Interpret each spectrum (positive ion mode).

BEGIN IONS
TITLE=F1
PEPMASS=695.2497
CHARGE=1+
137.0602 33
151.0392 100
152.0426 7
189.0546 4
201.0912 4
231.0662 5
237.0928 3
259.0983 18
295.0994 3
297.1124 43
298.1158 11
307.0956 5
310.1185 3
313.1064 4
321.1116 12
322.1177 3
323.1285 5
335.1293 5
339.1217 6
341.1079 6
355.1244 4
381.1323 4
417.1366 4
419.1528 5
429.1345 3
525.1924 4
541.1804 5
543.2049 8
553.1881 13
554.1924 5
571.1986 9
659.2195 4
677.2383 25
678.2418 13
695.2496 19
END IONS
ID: Ion formula C40H39O11+; adduct and structure open. It comes off at 3.4 min.
Peak assignments: m/z 695.2496 C40H39O11+ (precursor) | m/z 678.2418 C40H38O10+• | m/z 677.2383 C40H37O10+ (loss of H2O) | m/z 571.1986 C33H31O9+ | m/z 553.1881 C33H29O8+ | m/z 525.1924 C32H29O7+ | m/z 419.1528 C18H27O11+ | m/z 355.1244 C13H23O11+ | m/z 341.1079 C12H21O11+ | m/z 339.1217 C20H19O5+ | m/z 335.1293 C21H19O4+ | m/z 323.1285 C20H19O4+ | m/z 321.1116 C20H17O4+ | m/z 313.1064 C18H17O5+ | m/z 307.0956 C19H15O4+ | m/z 297.1124 C18H17O4+ | m/z 231.0662 C13H11O4+ | m/z 201.0912 C13H13O2+ | m/z 189.0546 C11H9O3+ | m/z 151.0392 C8H7O3+ | m/z 137.0602 C8H9O2+

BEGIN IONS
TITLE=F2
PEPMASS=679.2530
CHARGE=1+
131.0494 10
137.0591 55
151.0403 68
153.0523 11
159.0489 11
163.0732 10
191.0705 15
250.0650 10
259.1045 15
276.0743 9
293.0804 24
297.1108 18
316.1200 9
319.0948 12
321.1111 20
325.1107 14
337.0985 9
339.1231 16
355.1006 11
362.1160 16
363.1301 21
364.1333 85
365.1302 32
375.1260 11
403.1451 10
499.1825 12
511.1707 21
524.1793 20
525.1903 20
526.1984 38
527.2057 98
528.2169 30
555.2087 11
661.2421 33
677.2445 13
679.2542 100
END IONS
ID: Level 4: C32H39FN2O13 | [M+H]+. It comes off at 4.1 min.
Peak assignments: m/z 679.2542 C32H40FN2O13+ (precursor) | m/z 661.2421 C32H38FN2O12+ (loss of H2O) | m/z 555.2087 C26H35O13+ | m/z 403.1451 C14H27O13+ | m/z 316.1200 C14H19FNO6+ | m/z 151.0403 C5H8FO4+ | m/z 137.0591 C8H9O2+

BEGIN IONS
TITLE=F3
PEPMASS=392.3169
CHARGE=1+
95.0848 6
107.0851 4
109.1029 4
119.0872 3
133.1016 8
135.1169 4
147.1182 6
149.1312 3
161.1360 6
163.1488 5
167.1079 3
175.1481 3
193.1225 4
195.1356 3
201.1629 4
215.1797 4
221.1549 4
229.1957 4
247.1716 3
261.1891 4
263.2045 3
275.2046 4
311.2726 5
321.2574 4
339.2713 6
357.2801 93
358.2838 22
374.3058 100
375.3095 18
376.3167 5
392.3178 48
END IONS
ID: Ion C24H42NO3+, likely [M+H]+ of C24H41NO3; structure open. It comes off at 3.2 min.
Possible structures for C24H41NO3 [M+H]+ (probability): CC(CCC(=O)O)C1CCC2C3CCC4CC(N)CCC4(C)C3CC(O)C12C (0.06) | CC(CCC(=O)O)C1CCC2C3C(O)CC4CC(N)CCC4(C)C3CCC12C (0.05) | none of these (0.89)
Peak assignments: m/z 392.3178 C24H42NO3+ (precursor) | m/z 374.3058 C24H40NO2+ (loss of H2O) | m/z 357.2801 C24H37O2+ (loss of H2O + NH3) | m/z 311.2726 C23H35+ (loss of CH7NO3) | m/z 229.1957 C17H25+ | m/z 201.1629 C15H21+ | m/z 163.1488 C12H19+ | m/z 135.1169 C10H15+ | m/z 133.1016 C10H13+ | m/z 95.0848 C7H11+

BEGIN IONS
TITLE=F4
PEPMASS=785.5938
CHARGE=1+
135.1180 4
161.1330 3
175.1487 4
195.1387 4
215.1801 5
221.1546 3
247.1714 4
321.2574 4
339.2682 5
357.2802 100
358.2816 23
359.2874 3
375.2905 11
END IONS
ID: Ion formula C48H81O8+; adduct and structure open. It comes off at 4.2 min.
Possible structures for C24H40O4 [2M+H]+ (probability): ChenoDeoxyCholic acid, CC(CCC(=O)O)C1CCC2C3C(O)CC4CC(O)CCC4(C)C3CCC12C (0.30) | Hyodeoxycholic acid, CC(CCC(=O)O)C1CCC2C3CC(O)C4CC(O)CCC4(C)C3CCC12C (0.06) | none of these (0.64)
Peak assignments: m/z 375.2905 C24H39O3+ | m/z 357.2802 C24H37O2+ | m/z 339.2682 C24H35O+ | m/z 321.2574 C24H33+ | m/z 215.1801 C16H23+

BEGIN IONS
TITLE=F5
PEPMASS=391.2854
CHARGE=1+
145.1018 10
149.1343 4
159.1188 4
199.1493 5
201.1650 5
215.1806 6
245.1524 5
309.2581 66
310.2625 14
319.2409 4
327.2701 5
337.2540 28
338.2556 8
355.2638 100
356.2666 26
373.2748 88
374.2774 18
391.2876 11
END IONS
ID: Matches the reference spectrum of 12-Ketolithocholic acid. Formula C24H38O4, ion [M+H]+, structure OC1CCC2(C)C(CCC3C2CC(=O)C2(C)C(C(C)CCC(=O)O)CCC32)C1. It comes off at 3.9 min.
Peak assignments: m/z 391.2876 C24H39O4+ (precursor) | m/z 373.2748 C24H37O3+ (loss of H2O) | m/z 355.2638 C24H35O2+ (loss of 2 H2O) | m/z 337.2540 C24H33O+ (loss of 3 H2O) | m/z 327.2701 C23H35O+ (loss of CH2O2 + H2O) | m/z 319.2409 C24H31+ (loss of H8O4) | m/z 309.2581 C23H33+ (loss of CH6O4) | m/z 245.1524 C16H21O2+ | m/z 215.1806 C16H23+ | m/z 199.1493 C15H19+ | m/z 145.1018 C11H13+

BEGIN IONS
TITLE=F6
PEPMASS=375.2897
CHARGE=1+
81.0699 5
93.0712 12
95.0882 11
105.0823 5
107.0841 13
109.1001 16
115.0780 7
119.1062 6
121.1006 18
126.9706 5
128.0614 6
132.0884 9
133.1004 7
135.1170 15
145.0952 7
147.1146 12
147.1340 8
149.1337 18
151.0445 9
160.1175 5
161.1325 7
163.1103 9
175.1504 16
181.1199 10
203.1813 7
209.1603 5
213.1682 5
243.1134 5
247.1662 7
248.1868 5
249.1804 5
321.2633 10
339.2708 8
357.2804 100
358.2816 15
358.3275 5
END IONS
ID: Ion formula C24H39O3+; adduct and structure open. It comes off at 3.8 min.
Peak assignments: m/z 357.2804 C24H37O2+ (loss of H2O) | m/z 161.1325 C12H17+ | m/z 135.1170 C10H15+ | m/z 133.1004 C10H13+ | m/z 121.1006 C9H13+ | m/z 119.1062 C6H15O2+ | m/z 109.1001 C8H13+ | m/z 81.0699 C6H9+

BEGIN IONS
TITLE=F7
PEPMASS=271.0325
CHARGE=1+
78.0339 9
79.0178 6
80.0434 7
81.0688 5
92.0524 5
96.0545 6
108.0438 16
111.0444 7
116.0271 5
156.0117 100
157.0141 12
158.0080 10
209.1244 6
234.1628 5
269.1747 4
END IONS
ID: C9H10N4O2S2, [M+H]+: sulfamethizole or an isomer (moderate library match). Cc1nnc(NS(=O)(=O)c2ccc(N)cc2)s1. It comes off at 2.3 min.
Peak assignments: m/z 158.0080 C6H8NS2+ | m/z 156.0117 C6H6NO2S+ | m/z 116.0271 C3H6N3S+ | m/z 108.0438 C6H6NO+

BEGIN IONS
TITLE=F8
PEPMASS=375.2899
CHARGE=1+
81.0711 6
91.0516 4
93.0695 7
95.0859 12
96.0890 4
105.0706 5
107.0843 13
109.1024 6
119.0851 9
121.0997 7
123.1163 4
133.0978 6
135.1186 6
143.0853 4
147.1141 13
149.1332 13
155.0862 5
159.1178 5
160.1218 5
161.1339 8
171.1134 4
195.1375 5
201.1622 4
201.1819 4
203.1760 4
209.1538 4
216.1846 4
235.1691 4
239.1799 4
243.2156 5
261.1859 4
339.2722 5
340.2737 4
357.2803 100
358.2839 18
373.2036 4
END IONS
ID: Ion formula C24H39O3+; adduct and structure open. It comes off at 3.8 min.
Peak assignments: m/z 357.2803 C24H37O2+ (loss of H2O) | m/z 195.1375 C12H19O2+ | m/z 155.0862 C12H11+ | m/z 149.1332 C11H17+ | m/z 123.1163 C9H15+ | m/z 119.0851 C9H11+ | m/z 107.0843 C8H11+ | m/z 105.0706 C8H9+ | m/z 95.0859 C7H11+ | m/z 93.0695 C7H9+

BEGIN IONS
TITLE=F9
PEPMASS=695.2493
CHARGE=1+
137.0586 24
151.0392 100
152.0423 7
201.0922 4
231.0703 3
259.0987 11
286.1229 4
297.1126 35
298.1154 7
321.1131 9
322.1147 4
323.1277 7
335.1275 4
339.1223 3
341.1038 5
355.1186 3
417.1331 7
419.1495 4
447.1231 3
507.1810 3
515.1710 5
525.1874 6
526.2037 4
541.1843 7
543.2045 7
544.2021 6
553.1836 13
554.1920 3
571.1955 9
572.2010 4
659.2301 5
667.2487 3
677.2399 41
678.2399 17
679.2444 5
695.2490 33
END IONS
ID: Ion formula C40H39O11+; adduct and structure open. It comes off at 3.4 min.
Peak assignments: m/z 695.2490 C40H39O11+ (precursor) | m/z 677.2399 C40H37O10+ (loss of H2O) | m/z 659.2301 C40H35O9+ (loss of 2 H2O) | m/z 571.1955 C33H31O9+ | m/z 553.1836 C33H29O8+ | m/z 543.2045 C32H31O8+ | m/z 541.1843 C32H29O8+ | m/z 525.1874 C32H29O7+ | m/z 515.1710 C30H27O8+ | m/z 419.1495 C25H23O6+ | m/z 417.1331 C25H21O6+ | m/z 341.1038 C19H17O6+ | m/z 323.1277 C20H19O4+ | m/z 321.1131 C20H17O4+ | m/z 297.1126 C18H17O4+ | m/z 151.0392 C8H7O3+ | m/z 137.0586 C8H9O2+

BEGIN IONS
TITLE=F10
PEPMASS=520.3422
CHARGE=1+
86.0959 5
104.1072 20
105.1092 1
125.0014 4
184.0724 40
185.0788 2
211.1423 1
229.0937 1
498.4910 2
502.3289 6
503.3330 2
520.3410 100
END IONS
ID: Level 3: LPC 18:2 | C26H50NO7P | [M+H]+. It comes off at 4.5 min.
Peak assignments: m/z 520.3410 C26H51NO7P+ (precursor) | m/z 502.3289 C26H49NO6P+ (loss of H2O) | m/z 184.0724 C5H15NO4P+ | m/z 104.1072 C5H14NO+ | m/z 86.0959 C5H12N+

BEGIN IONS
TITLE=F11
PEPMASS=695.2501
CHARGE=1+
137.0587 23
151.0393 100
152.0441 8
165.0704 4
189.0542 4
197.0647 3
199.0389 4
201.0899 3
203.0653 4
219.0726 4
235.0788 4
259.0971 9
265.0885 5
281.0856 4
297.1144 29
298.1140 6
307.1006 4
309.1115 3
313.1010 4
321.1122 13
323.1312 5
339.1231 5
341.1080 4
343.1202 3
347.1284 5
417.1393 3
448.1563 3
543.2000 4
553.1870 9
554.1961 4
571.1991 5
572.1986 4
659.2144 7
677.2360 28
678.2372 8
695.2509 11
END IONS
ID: Ion formula C40H39O11+; adduct and structure open. It comes off at 3.4 min.
Peak assignments: m/z 695.2509 C40H39O11+ (precursor) | m/z 677.2360 C40H37O10+ (loss of H2O) | m/z 571.1991 C33H31O9+ | m/z 553.1870 C33H29O8+ | m/z 543.2000 C32H31O8+ | m/z 347.1284 C22H19O4+ | m/z 339.1231 C20H19O5+ | m/z 323.1312 C13H23O9+ | m/z 321.1122 C20H17O4+ | m/z 281.0856 C10H17O9+ | m/z 259.0971 C15H15O4+ | m/z 199.0389 C12H7O3+ | m/z 189.0542 C11H9O3+ | m/z 165.0704 C13H9+ | m/z 151.0393 C8H7O3+ | m/z 137.0587 C8H9O2+

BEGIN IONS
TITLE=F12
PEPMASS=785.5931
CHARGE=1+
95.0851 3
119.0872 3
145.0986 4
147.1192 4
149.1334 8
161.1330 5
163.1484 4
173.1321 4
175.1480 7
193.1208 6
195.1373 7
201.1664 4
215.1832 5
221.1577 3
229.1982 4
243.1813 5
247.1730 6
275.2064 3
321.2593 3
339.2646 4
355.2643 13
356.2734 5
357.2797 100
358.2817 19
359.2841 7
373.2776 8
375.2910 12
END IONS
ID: Ion formula C48H81O8+; adduct and structure open. It comes off at 4.2 min.
Possible structures for C24H40O4 [2M+H]+ (probability): Deoxycholic acid, CC(CCC(=O)O)C1CCC2C3CCC4CC(O)CCC4(C)C3CC(O)C12C (0.30) | ChenoDeoxyCholic acid, CC(CCC(=O)O)C1CCC2C3C(O)CC4CC(O)CCC4(C)C3CCC12C (0.13) | Hyodeoxycholic acid, CC(CCC(=O)O)C1CCC2C3CC(O)C4CC(O)CCC4(C)C3CCC12C (0.05) | CC(CCC(=O)O)C1CCC2C3CCC4CC(O)CCC4(C)C3C(O)CC12C (0.04) | 1beta,3alpha-Dihydroxy-5beta-cholan-24-oic Acid, CC(CCC(=O)O)C1CCC2C3CCC4CC(O)CC(O)C4(C)C3CCC12C (0.03) | none of these (0.45)
Peak assignments: m/z 375.2910 C24H39O3+ | m/z 357.2797 C24H37O2+ | m/z 355.2643 C24H35O2+ | m/z 195.1373 C12H19O2+ | m/z 193.1208 C12H17O2+ | m/z 175.1480 C13H19+ | m/z 163.1484 C12H19+ | m/z 161.1330 C12H17+ | m/z 149.1334 C11H17+

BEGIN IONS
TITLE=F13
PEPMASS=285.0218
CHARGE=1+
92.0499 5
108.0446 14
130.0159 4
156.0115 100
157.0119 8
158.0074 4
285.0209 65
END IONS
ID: C10H9ClN4O2S, seen as [M+H]+; assigned to Sulfachloropyridazine, Nc1ccc(S(=O)(=O)Nc2ccc(Cl)nn2)cc1. It comes off at 2.5 min.
Possible structures for C10H9ClN4O2S [M+H]+ (probability): Sulfachloropyridazine, Nc1ccc(S(=O)(=O)Nc2ccc(Cl)nn2)cc1 (0.91) | Sulfaclozine, Nc1ccc(S(=O)(=O)Nc2cncc(Cl)n2)cc1 (0.04) | none of these (0.05)
Peak assignments: m/z 285.0209 C10H10ClN4O2S+ (precursor) | m/z 156.0115 C6H6NO2S+ from *S(=O)(=O)c1ccc(N)cc1 | m/z 130.0159 C4H5ClN3+ from *Nc1ccc(Cl)nn1 | m/z 108.0446 C6H6NO+ | m/z 92.0499 C6H6N+ from *c1ccc(N)cc1

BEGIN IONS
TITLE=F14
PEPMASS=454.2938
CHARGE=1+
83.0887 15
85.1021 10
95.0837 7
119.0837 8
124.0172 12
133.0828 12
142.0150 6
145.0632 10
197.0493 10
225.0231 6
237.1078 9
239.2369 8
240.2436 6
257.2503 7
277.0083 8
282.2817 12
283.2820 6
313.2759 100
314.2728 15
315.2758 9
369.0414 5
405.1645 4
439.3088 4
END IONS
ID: lysophosphatidylethanolamine; LPE 16:0; C21H44NO7P; [M+H]+. The spectrum gives chain length, not branching or attachment site. It comes off at 4.6 min.
Peak assignments: m/z 239.2369 C16H31O+ | m/z 85.1021 C6H13+

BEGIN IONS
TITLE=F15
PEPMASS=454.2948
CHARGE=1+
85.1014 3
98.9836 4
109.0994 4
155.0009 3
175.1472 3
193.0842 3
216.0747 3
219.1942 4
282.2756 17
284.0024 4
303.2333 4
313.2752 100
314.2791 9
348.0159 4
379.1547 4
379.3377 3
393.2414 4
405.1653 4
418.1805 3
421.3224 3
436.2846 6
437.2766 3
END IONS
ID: Lipid: LPE 16:0 (C21H44NO7P, [M+H]+). The spectrum gives chain length, not branching or attachment site. It comes off at 4.7 min.
Peak assignments: m/z 436.2846 C21H43NO6P+ (loss of H2O) | m/z 313.2752 C19H37O3+

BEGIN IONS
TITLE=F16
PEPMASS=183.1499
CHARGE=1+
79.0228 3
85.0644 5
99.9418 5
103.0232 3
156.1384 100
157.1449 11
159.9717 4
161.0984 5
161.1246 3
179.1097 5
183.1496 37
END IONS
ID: Ion C10H19N2O+, likely [M+H]+ of C10H18N2O; structure open. It comes off at 2.8 min.
Peak assignments: m/z 183.1496 C10H19N2O+ (precursor) | m/z 156.1384 C9H18NO+ (loss of HCN) | m/z 85.0644 C5H9O+ (loss of C5H10N2)

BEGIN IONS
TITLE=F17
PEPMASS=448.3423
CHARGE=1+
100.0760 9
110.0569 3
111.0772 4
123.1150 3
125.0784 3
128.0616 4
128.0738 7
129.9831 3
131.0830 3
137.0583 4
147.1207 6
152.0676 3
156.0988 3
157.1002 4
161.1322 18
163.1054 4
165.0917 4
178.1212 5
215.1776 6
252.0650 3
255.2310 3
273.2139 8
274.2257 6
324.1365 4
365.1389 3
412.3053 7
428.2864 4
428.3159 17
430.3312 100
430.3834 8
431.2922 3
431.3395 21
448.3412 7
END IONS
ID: Ion formula C27H46NO4+; adduct and structure open. It comes off at 2.8 min.
Peak assignments: m/z 448.3412 C27H46NO4+ (precursor) | m/z 431.3395 C27H45NO3+• | m/z 430.3312 C27H44NO3+ (loss of H2O) | m/z 161.1322 C12H17+ | m/z 157.1002 C12H13+ | m/z 100.0760 C5H10NO+

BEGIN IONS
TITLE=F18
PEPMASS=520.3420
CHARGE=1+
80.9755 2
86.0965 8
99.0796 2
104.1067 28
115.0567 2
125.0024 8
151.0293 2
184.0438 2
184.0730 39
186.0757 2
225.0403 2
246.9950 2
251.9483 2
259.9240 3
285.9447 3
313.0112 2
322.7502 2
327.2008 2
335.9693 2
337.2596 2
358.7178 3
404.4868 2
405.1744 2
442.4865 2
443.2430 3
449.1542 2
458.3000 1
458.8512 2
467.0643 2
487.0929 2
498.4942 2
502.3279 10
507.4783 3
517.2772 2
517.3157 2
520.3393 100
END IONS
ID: lysophosphatidylcholine; LPC 18:2; C26H50NO7P; [M+H]+. It comes off at 4.6 min.
Peak assignments: m/z 520.3393 C26H51NO7P+ (precursor) | m/z 502.3279 C26H49NO6P+ (loss of H2O) | m/z 184.0730 C5H15NO4P+ | m/z 104.1067 C5H14NO+ | m/z 99.0796 C6H11O+ | m/z 86.0965 C5H12N+
